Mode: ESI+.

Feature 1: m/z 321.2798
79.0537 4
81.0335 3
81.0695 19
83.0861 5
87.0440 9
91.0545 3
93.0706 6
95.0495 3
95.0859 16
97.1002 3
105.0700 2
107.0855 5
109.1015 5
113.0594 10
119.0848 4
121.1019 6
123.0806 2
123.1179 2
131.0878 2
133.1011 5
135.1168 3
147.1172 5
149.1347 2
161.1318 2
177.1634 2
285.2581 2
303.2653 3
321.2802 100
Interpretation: Ion formula C21H37O2+; adduct and structure open. Retention 321 s.
Peak assignments: 79.0537: C6H7+ | 81.0335: C5H5O+ | 81.0695: C6H9+ | 83.0861: C6H11+ | 87.0440: C4H7O2+ | 91.0545: C7H7+ | 93.0706: C7H9+ | 95.0495: C6H7O+ | 95.0859: C7H11+ | 105.0700: C8H9+ | 107.0855: C8H11+ | 109.1015: C8H13+ | 113.0594: C6H9O2+ | 119.0848: C9H11+ | 121.1019: C9H13+ | 123.0806: C8H11O+ loss of C13H26O | 123.1179: C9H15+ loss of C12H22O2 | 133.1011: C10H13+ loss of C11H24O2 | 135.1168: C10H15+ loss of C11H22O2 | 147.1172: C11H15+ loss of C10H22O2 | 161.1318: C12H17+ loss of C9H20O2 | 177.1634: C13H21+ loss of C8H16O2 | 285.2581: C21H33+ loss of 2 H2O | 321.2802: precursor

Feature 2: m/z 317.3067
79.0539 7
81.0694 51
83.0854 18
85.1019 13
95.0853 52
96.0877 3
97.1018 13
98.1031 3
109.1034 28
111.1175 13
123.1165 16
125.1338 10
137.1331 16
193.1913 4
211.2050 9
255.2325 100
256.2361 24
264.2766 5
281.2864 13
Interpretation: Ion C19H41O3+, likely [M+H]+ of C19H40O3; structure open. Retention 333 s.
Peak assignments: 79.0539: C6H7+ | 81.0694: C6H9+ | 83.0854: C6H11+ | 85.1019: C6H13+ | 95.0853: C7H11+ | 97.1018: C7H13+ | 111.1175: C8H15+ | 123.1165: C9H15+ loss of C10H26O3 | 125.1338: C9H17+ loss of C10H24O3 | 137.1331: C10H17+ loss of C9H24O3 | 255.2325: C16H31O2+ loss of C3H10O | 281.2864: C19H37O+ loss of 2 H2O

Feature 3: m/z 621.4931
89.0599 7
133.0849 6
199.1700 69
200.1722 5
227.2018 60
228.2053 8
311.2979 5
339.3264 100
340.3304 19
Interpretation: Ion C34H69O9+, likely [M+H]+ of C34H68O9; structure open. Retention 433 s.
Candidates for C34H68O9 [M+H]+, with the chance of each: CCCCCCCCCCCCCCCCCCCC(=O)OCCOCCOCCOCCOCCOCCOCCO (in silico) 19% | not listed 81%
Peak assignments: 199.1700: C12H23O2+ | 227.2018: C14H27O2+ | 339.3264: C22H43O2+

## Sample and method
Sample origin: Homo sapiens
MS platform: maXis
Study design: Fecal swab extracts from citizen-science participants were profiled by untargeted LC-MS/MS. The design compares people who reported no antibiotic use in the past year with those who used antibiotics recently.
Material: feces (swab extract)
Method: RP C18 LC-MS/MS positive, maXis qTOF
Extract: 90% ethanol
Data set: AMG 500 antibiotics 09222016
Keywords: Fecal, American Gut, antibiotic
Repository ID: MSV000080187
